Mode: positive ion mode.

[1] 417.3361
57.0705 30 C4H9+
67.0549 34 C5H7+
69.0705 37 C5H9+
81.0703 83 C6H9+
93.0703 39 C7H9+
95.0858 100 C7H11+
107.0855 37 C8H11+
109.1013 43 C8H13+
145.1009 29 C11H13+
398.3416 37
-> Composition C27H45O3+; not identified further. Retention time: 8 s.

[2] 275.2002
67.0548 78 C5H7+
69.0704 60 C5H9+
79.0548 73 C6H7+ (loss of C12H20O2)
81.0703 100 C6H9+ (loss of C12H18O2)
91.0544 60 C7H7+ (loss of C11H20O2)
93.0702 76 C7H9+ (loss of C11H18O2)
95.0859 90 C7H11+ (loss of C11H16O2)
105.0701 82 C8H9+ (loss of C10H18O2)
107.0857 59 C8H11+ (loss of C10H16O2)
119.0857 57 C9H11+ (loss of C9H16O2)
-> Precursor ion composition C18H27O2+; no structure assigned. Retention time: 9 s.

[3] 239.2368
55.0549 36 C4H7+ (loss of C12H24O)
57.0706 100 C4H9+ (loss of C12H22O)
67.0548 57 C5H7+ (loss of C11H24O)
69.0704 37 C5H9+ (loss of C11H22O)
71.0861 62 C5H11+ (loss of C11H20O)
81.0703 66 C6H9+ (loss of C10H22O)
83.0860 38 C6H11+ (loss of C10H20O)
85.1016 31 C6H13+ (loss of C10H18O)
95.0858 89 C7H11+ (loss of C9H20O)
109.1013 34 C8H13+ (loss of C8H18O)
-> The ion is best explained as C16H31O+. Retention time: 4 s.

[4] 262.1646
70.0657 25 C4H8N+ (loss of C8H16O5)
72.0813 40 C4H10N+ (loss of C8H14O5)
84.0448 50 C4H6NO+ (loss of C8H18O4)
84.0812 32 C5H10N+ (loss of C7H14O5)
85.0288 100 C4H5O2+ (loss of C8H19NO3)
86.0968 49 C5H12N+ (loss of C7H12O5)
132.0766 27
142.0319 30
162.0760 19 C6H12NO4+ (loss of C6H12O)
262.1646 52 C12H24NO5+ precursor
-> Level 3: CAR 5:0;O | C12H23NO5 | [M+H]+. Retention time: 38 s.

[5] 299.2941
55.0550 32 C4H7+
57.0706 61 C4H9+
67.0548 18 C5H7+
69.0705 39 C5H9+
71.0861 31 C5H11+
81.0703 24 C6H9+
83.0860 27 C6H11+
95.0859 23 C7H11+
103.0758 19 C5H11O2+ (loss of C14H28)
299.2940 100 C19H39O2+ precursor
-> Ion C19H39O2+, likely [M+H]+ of C19H38O2; structure open. Class: Fatty Acyls. Retention time: 4 s.

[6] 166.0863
79.0547 4 C6H7+ (loss of C3H5NO2)
84.9601 20
93.0701 4
103.0544 7 C8H7+ (loss of CH5NO2)
108.0446 5 C6H6NO+ (loss of C3H6O)
120.0808 100 C8H10N+ (loss of CH2O2)
121.0840 8
124.0505 3
144.9580 3
166.0858 6 C9H12NO2+ precursor
-> Ion C9H12NO2+, likely [M+H]+ of C9H11NO2; structure open. Retention time: 13 s.
Candidates for C9H11NO2 [M+H]+, with the chance of each: Phenylalanine, NC(Cc1ccccc1)C(=O)O (0.49); none of these (0.51)

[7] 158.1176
55.0550 43 C4H7+ (loss of C4H9NO2)
56.0502 37 C3H6N+ (loss of C5H10O2)
69.0705 81 C5H9+ (loss of C3H7NO2)
70.0657 43 C4H8N+ (loss of C4H8O2)
83.0496 29 C5H7O+ (loss of C3H9NO)
86.0968 37 C5H12N+ (loss of C3H4O2)
95.0859 40 C7H11+ (loss of CH5NO2)
112.0759 29 C6H10NO+ (loss of C2H6O)
112.1122 100 C7H14N+ (loss of CH2O2)
158.1171 33 C8H16NO2+ precursor
-> Ion C8H16NO2+, likely [M+H]+ of C8H15NO2; structure open. Retention time: 4 s.
Candidates for C8H15NO2 [M+H]+, with the chance of each: 2-iminooctanoic acid, CCCCCCC(=N)C(=O)O (0.40); none of these (0.60)

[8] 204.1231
60.0451 58 C2H6NO+ (loss of C7H12O3)
60.0814 12 C3H10N+ (loss of C6H8O4)
70.0657 6 C4H8N+ (loss of C5H10O4)
72.0813 15 C4H10N+ (loss of C5H8O4)
84.0812 8 C5H10N+ (loss of C4H8O4)
85.0288 100 C4H5O2+ (loss of C5H13NO2)
86.0968 52 C5H12N+ (loss of C4H6O4)
145.0494 12 C6H9O4+ (loss of C3H9N)
158.1173 12 C8H16NO2+ (loss of CH2O2)
204.1227 30 C9H18NO4+ precursor
-> Composition C9H18NO4+; not identified further. Retention time: 32 s.

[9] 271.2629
55.0549 16 C4H7+
57.0706 40 C4H9+
67.0548 9 C5H7+
69.0704 21 C5H9+
71.0861 19 C5H11+
81.0703 12 C6H9+ (loss of C11H26O2)
83.0859 11 C6H11+ (loss of C11H24O2)
95.0859 11 C7H11+ (loss of C10H24O2)
103.0756 17 C5H11O2+ (loss of C12H24)
271.2626 100 C17H35O2+ precursor
-> Ion C17H35O2+, likely [M+H]+ of C17H34O2; structure open. Class: Fatty Acyls. Retention time: 2 s.
Candidates for C17H34O2 [M+H]+, with the chance of each: Methyl hexadecanoate, CCCCCCCCCCCCCCCC(=O)OC (0.21); none of these (0.79)

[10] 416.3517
67.0548 42 C5H7+
69.0704 36 C5H9+
81.0703 82 C6H9+
93.0701 42 C7H9+
95.0858 100 C7H11+
105.0701 33 C8H9+
107.0857 41 C8H11+
109.1013 58 C8H13+
121.1014 32 C9H13+
398.3429 46 C27H44NO+ (loss of H2O)
-> Composition C27H46NO2+; not identified further. Retention time: 8 s.

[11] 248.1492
60.0814 10 C3H10N+ (loss of C8H12O5)
70.0657 12 C4H8N+ (loss of C7H14O5)
72.0813 27 C4H10N+ (loss of C7H12O5)
84.0448 11 C4H6NO+ (loss of C7H16O4)
84.0812 10 C5H10N+ (loss of C6H12O5)
85.0288 100 C4H5O2+ (loss of C7H17NO3)
86.0968 16 C5H12N+ (loss of C6H10O5)
103.0392 12 C4H7O3+ (loss of C7H15NO2)
118.0863 61 C5H12NO2+ (loss of C6H10O3)
248.1486 60 C11H22NO5+ precursor
-> Fragments are those of a acylcarnitine. Mass fits CAR 4:0;O, C11H21NO5, as [M+H]+. Retention time: 29 s.

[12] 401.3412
67.0548 31 C5H7+
69.0704 36 C5H9+
81.0704 65 C6H9+
93.0703 31 C7H9+
95.0859 71 C7H11+
105.0701 37 C8H9+
107.0857 36 C8H11+
109.1013 33 C8H13+
383.3302 37 C27H43O+ (loss of H2O)
401.3403 100 C27H45O2+ precursor
-> Composition C27H45O2+; not identified further. Class: Steroids and steroid derivatives. Retention time: 7 s.

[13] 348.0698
70.0657 4
81.0340 5
84.0812 5
85.0288 7 C4H5O2+
98.9845 5 H4O4P+
136.0617 100
137.0661 6
152.0565 12
201.9335 4
348.0662 16
-> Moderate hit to 3'-AMP, Nc1ncnc2c1ncn2C1OC(CO)C(OP(=O)(O)O)C1O; C10H14N5O7P as [M+H]+. The formula is firmer than the structure. Alternative with the same formula: adenosine 5'-monophosphate (Nc1ncnc2c1ncn2C1OC(COP(=O)(O)O)C(O)C1O). Class: Nucleosides, nucleotides, and analogues / Ribonucleoside 3'-phosphates. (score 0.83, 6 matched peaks). Retention time: 23 s.

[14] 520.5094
55.0549 29 C4H7+
57.0706 33 C4H9+
67.0549 43 C5H7+
69.0705 29 C5H9+
81.0703 31 C6H9+
93.0701 25 C7H9+
264.2679 100 C18H34N+
280.2632 34 C18H34NO+
502.4965 47
520.5083 57 C34H66NO2+ precursor
-> ceramide; Cer 18:1;O2/16:0; C34H67NO3; [M+H-H2O]+. Retention time: 10 s.

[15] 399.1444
56.0501 19 C3H6N+
70.0657 23
90.0553 18
97.0287 84 C5H5O2+
102.0552 38 C4H8NO2+
132.0766 68
136.0616 96
148.0036 26
250.0928 100 C10H12N5O3+ (loss of C5H11NO2S)
298.0960 20 C11H16N5O3S+ (loss of C4H7NO2)
-> Level 3: C15H23N6O5S | [M]+ | S-adenosyl-L-methionine or isomer | C[S+](CCC(N)C(=O)O)CC1OC(n2cnc3c(N)ncnc32)C(O)C1O. Class: Nucleosides, nucleotides, and analogues / 5-deoxyribonucleosides. Retention time: 20 s.

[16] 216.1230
70.0657 25 C4H8N+ (loss of C6H10O4)
81.0340 14 C5H5O+ (loss of C5H13NO3)
84.0812 14 C5H10N+ (loss of C5H8O4)
105.0701 14 C8H9+ (loss of C2H9NO4)
126.0914 42 C7H12NO+ (loss of C3H6O3)
198.1123 37 C10H16NO3+ (loss of H2O)
199.0137 15
200.1279 32
214.1434 13
216.1227 100 C10H18NO4+ precursor
-> Composition C10H18NO4+; not identified further. Retention time: 6 s.

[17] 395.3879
55.0549 62 C4H7+
57.0706 96 C4H9+
67.0547 55 C5H7+
69.0704 100 C5H9+
71.0861 65 C5H11+
81.0704 88 C6H9+
83.0860 60 C6H11+
95.0858 79 C7H11+
97.1014 61 C7H13+
109.1012 42 C8H13+
-> Composition C26H51O2+; not identified further. Retention time: 9 s.

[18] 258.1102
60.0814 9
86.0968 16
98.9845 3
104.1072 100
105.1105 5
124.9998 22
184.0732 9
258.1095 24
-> No annotation. Retention time: 15 s.

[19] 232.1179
70.0657 49 C4H8N+ (loss of C6H10O5)
81.0340 16 C5H5O+ (loss of C5H13NO4)
81.0704 18 C6H9+ (loss of C4H9NO5)
91.0546 29 C7H7+ (loss of C3H11NO5)
93.0702 18 C7H9+ (loss of C3H9NO5)
105.0701 26 C8H9+ (loss of C2H9NO5)
142.0862 19 C7H12NO2+ (loss of C3H6O3)
214.1076 21 C10H16NO4+ (loss of H2O)
214.1436 24
232.1174 100 C10H18NO5+ precursor
-> Composition C10H18NO5+; not identified further. Another ion of the same compound would help confirm this. Retention time: 7 s.

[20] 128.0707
53.0393 9 C4H5+ (loss of C2H5NO2)
55.0186 19 C3H3O+ (loss of C3H7NO)
71.0497 16 C4H7O+ (loss of C2H3NO)
81.0340 9 C5H5O+ (loss of CH5NO)
82.0656 21 C5H8N+ (loss of CH2O2)
84.0448 100 C4H6NO+ (loss of C2H4O)
99.0444 10 C5H7O2+ (loss of CH3N)
109.0284 7
110.0240 9
128.0705 16 C6H10NO2+ precursor
-> Composition C6H10NO2+; not identified further. Retention time: 11 s.

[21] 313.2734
57.0342 20 C3H5O+
57.0706 66 C4H9+
67.0548 20 C5H7+
69.0704 19 C5H9+
71.0861 41 C5H11+
81.0703 26 C6H9+
85.1015 21 C6H13+
91.0546 30 C7H7+
95.0858 31 C7H11+
313.2729 100 C19H37O3+ precursor
-> Composition C19H37O3+; not identified further. Class: Glycerolipids. Retention time: 5 s.

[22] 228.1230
55.0550 28 C4H7+ (loss of C7H11NO4)
57.0706 30 C4H9+ (loss of C7H9NO4)
67.0548 23 C5H7+ (loss of C6H11NO4)
69.0705 41 C5H9+ (loss of C6H9NO4)
81.0704 20 C6H9+ (loss of C5H9NO4)
83.0860 26 C6H11+ (loss of C5H7NO4)
84.0812 25
95.0859 20 C7H11+ (loss of C4H7NO4)
97.1015 18 C7H13+ (loss of C4H5NO4)
228.1222 100 C11H18NO4+ precursor
-> Composition C11H18NO4+; not identified further. Retention time: 7 s.

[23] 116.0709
55.0549 6 C4H7+ (loss of CH3NO2)
59.0498 5 C3H7O+ (loss of C2H3NO)
70.0657 100 C4H8N+ (loss of CH2O2)
71.0690 5
72.0813 45 C4H10N+ (loss of CO2)
87.0444 6 C4H7O2+ (loss of CH3N)
114.0549 2
114.0663 15
114.0914 3
116.0707 22 C5H10NO2+ precursor
-> Composition C5H10NO2+; not identified further. Class: Carboxylic acids and derivatives. May be an in-source fragment. Retention time: 38 s.

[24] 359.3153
57.0706 100 C4H9+
67.0548 39 C5H7+
71.0861 70 C5H11+
81.0704 60 C6H9+
83.0859 29 C6H11+
85.1016 35 C6H13+
95.0858 72 C7H11+
97.1013 33 C7H13+
109.1014 35 C8H13+
341.3042 62 C21H41O3+ (loss of H2O)
-> Ion C21H43O4+, likely [M+H]+ of C21H42O4; structure open. Class: Glycerolipids. Retention time: 4 s.

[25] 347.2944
67.0548 79 C5H7+
69.0705 50 C5H9+
79.0548 49 C6H7+
81.0703 100 C6H9+
93.0702 60 C7H9+
95.0858 82 C7H11+
105.0702 45 C8H9+
109.1013 54 C8H13+
121.1013 47 C9H13+
347.2935 47 C23H39O2+ precursor
-> Composition C23H39O2+; not identified further. Retention time: 9 s.

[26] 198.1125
70.0657 72 C4H8N+ (loss of C6H8O3)
84.0812 37 C5H10N+ (loss of C5H6O3)
86.0969 26 C5H12N+ (loss of C5H4O3)
121.0761 27
152.0705 26 C8H10NO2+ (loss of C2H6O)
154.0861 33 C8H12NO2+ (loss of C2H4O)
163.0864 26
181.0973 26
182.1171 29
198.1121 100 C10H16NO3+ precursor
-> Composition C10H16NO3+; not identified further. Retention time: 35 s.

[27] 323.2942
55.0549 55 C4H7+
57.0706 43 C4H9+
67.0548 81 C5H7+
69.0704 72 C5H9+
71.0861 40 C5H11+
81.0704 91 C6H9+
83.0860 55 C6H11+
95.0858 100 C7H11+
97.1014 42 C7H13+
109.1012 39 C8H13+
-> Composition C21H39O2+; not identified further. Retention time: 9 s.

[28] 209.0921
70.0657 22
74.0242 22 C2H4NO2+ (loss of C8H9NO)
94.0655 100 C6H8N+ (loss of C4H5NO3)
118.0653 31 C8H8N+ (loss of C2H5NO3)
120.0445 29 C7H6NO+ (loss of C3H7NO2)
136.0756 38 C8H10NO+ (loss of C2H3NO2)
146.0600 69 C9H8NO+ (loss of CH5NO2)
150.0550 21 C8H8NO2+ (loss of C2H5NO)
174.0548 30 C10H8NO2+ (loss of H2O + NH3)
192.0654 58 C10H10NO3+ (loss of NH3)
-> Formula C10H12N2O3, ion [M+H]+. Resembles Kynurenine (Nc1ccccc1C(=O)CC(N)C(=O)O) but not peak for peak; possibly an isomer. Class: Organic oxygen compounds / Organooxygen compounds. Retention time: 28 s.

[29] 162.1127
56.0502 9 C3H6N+ (loss of C4H10O3)
60.0814 30 C3H10N+ (loss of C4H6O3)
84.0448 22 C4H6NO+ (loss of C3H10O2)
85.0288 17 C4H5O2+ (loss of C3H11NO)
102.0916 12 C5H12NO+ (loss of C2H4O2)
103.0392 37 C4H7O3+ (loss of C3H9N)
104.0530 8
116.0707 11 C5H10NO2+ (loss of C2H6O)
118.0653 7
162.1122 100 C7H16NO3+ precursor
-> Composition C7H16NO3+; not identified further. Class: Organonitrogen compounds. Retention time: 37 s.

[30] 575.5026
55.0549 34 C4H7+
57.0705 73 C4H9+
67.0548 92 C5H7+
69.0704 36 C5H9+
71.0861 40 C5H11+
81.0704 93 C6H9+
83.0858 39 C6H11+
95.0858 86 C7H11+
109.1011 40 C8H13+
575.5015 100 C37H67O4+ precursor
-> Ion C37H67O4+, likely [M+H-H2O]+ of C37H68O5; structure open. Class: Glycerolipids. Retention time: 10 s.

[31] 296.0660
60.0814 2
71.0734 3
86.0968 23 C5H12N+
104.1072 100 C5H14NO+ choline
105.1105 5
236.9920 35 C5H11KO6P+ (loss of C3H9N)
237.9959 2
296.0652 54 C8H20KNO6P+ precursor
-> [M+K]+ of C8H20NO6P: Glycero-3-phosphocholine, C[N+](C)(C)CCOP(=O)([O-])OCC(O)CO. Class: Glycerophospholipids. Retention time: 15 s.
Candidates for C8H20NO6P [M+K]+, with the chance of each: Glycero-3-phosphocholine, C[N+](C)(C)CCOP(=O)([O-])OCC(O)CO (0.95); none of these (0.05)

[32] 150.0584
56.0502 100 C3H6N+ (loss of C2H6O2S)
61.0113 53 C2H5S+ (loss of C3H7NO2)
84.0448 93 C4H6NO+ (loss of CH6OS)
85.0481 13
87.0267 12 C4H7S+ (loss of CH5NO2)
102.0552 43 C4H8NO2+ (loss of CH4S)
104.0531 78 C4H10NS+ (loss of CH2O2)
130.0499 13
133.0317 49 C5H9O2S+ (loss of NH3)
150.0580 10 C5H12NO2S+ precursor
-> [M+H]+ of Methionine (C5H11NO2S); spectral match. CSCCC(N)C(=O)O. Compound class: Organic acids and derivatives > Carboxylic acids and derivatives. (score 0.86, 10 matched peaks). Retention time: 20 s.

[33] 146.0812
53.0393 9 C4H5+ (loss of C2H7NO3)
55.0185 7 C3H3O+ (loss of C3H9NO2)
57.0342 7 C3H5O+ (loss of C3H7NO2)
71.0497 36 C4H7O+ (loss of C2H5NO2)
81.0339 16 C5H5O+ (loss of CH7NO2)
85.0288 7 C4H5O2+ (loss of C2H7NO)
99.0443 100 C5H7O2+ (loss of CH5NO)
100.0475 6
127.0390 18
146.0812 5 C6H12NO3+ precursor
-> Composition C6H12NO3+; not identified further. Retention time: 11 s.

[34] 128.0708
53.0393 13 C4H5+ (loss of C2H5NO2)
55.0186 22 C3H3O+ (loss of C3H7NO)
71.0497 24 C4H7O+ (loss of C2H3NO)
81.0340 14 C5H5O+ (loss of CH5NO)
82.0656 39 C5H8N+ (loss of CH2O2)
84.0448 100 C4H6NO+ (loss of C2H4O)
84.0811 12 C5H10N+ (loss of CO2)
109.0287 16
110.0240 16
128.0706 46 C6H10NO2+ precursor
-> Composition C6H10NO2+; not identified further. Retention time: 42 s.

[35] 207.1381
67.0548 89 C5H7+ (loss of C8H12O2)
79.0547 73 C6H7+ (loss of C7H12O2)
81.0340 73 C5H5O+ (loss of C8H14O)
81.0704 100 C6H9+ (loss of C7H10O2)
91.0546 88 C7H7+ (loss of C6H12O2)
93.0702 83 C7H9+ (loss of C6H10O2)
95.0859 89 C7H11+ (loss of C6H8O2)
105.0701 82 C8H9+ (loss of C5H10O2)
107.0858 51 C8H11+ (loss of C5H8O2)
207.1379 50 C13H19O2+ precursor
-> Level 4: C13H19O2+. Retention time: 7 s.

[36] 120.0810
55.0550 18 C4H7+ (loss of C4H3N)
56.0502 25 C3H6N+ (loss of C5H4)
72.0813 87
74.0606 43
79.0547 32 C6H7+ (loss of C2H3N)
91.0546 44 C7H7+ (loss of CH3N)
93.0702 39 C7H9+ (loss of HCN)
103.0545 100 C8H7+ (loss of NH3)
105.0701 15
120.0808 58 C8H10N+ precursor
-> Composition C8H10N+; not identified further. Retention time: 3 s.

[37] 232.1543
60.0814 10 C3H10N+ (loss of C8H12O4)
70.0657 23 C4H8N+ (loss of C7H14O4)
72.0813 16 C4H10N+ (loss of C7H12O4)
84.0812 12 C5H10N+ (loss of C6H12O4)
85.0288 100 C4H5O2+ (loss of C7H17NO2)
86.0968 24 C5H12N+ (loss of C6H10O4)
100.0759 7 C5H10NO+ (loss of C6H12O3)
173.0804 11 C8H13O4+ (loss of C3H9N)
230.1578 22
232.1544 33 C11H22NO4+ precursor
-> Level 3: CAR 4:0 | C11H21NO4 | [M+H]+. Branching and the place of the chain on the backbone are not determined. Retention time: 24 s.

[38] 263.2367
67.0548 74 C5H7+ (loss of C13H24O)
69.0705 32 C5H9+ (loss of C13H22O)
79.0547 31 C6H7+ (loss of C12H24O)
81.0703 100 C6H9+ (loss of C12H22O)
91.0545 30 C7H7+ (loss of C11H24O)
93.0702 37 C7H9+ (loss of C11H22O)
95.0858 86 C7H11+ (loss of C11H20O)
109.1014 48 C8H13+ (loss of C10H18O)
245.2258 47 C18H29+ (loss of H2O)
263.2362 80 C18H31O+ precursor
-> Composition C18H31O+; not identified further. Class: Fatty Acyls. Retention time: 4 s.

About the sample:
Species: Mus musculus
Acquired on: Q Exactive Plus
Sample metadata: treatment: infected, vehicle (water); material: oesophagus; health: acute Chagas disease; method: C8 column, positive mode, Q Exactive Plus; time: 17 days after infection; strain: C3H/HeJ
Study: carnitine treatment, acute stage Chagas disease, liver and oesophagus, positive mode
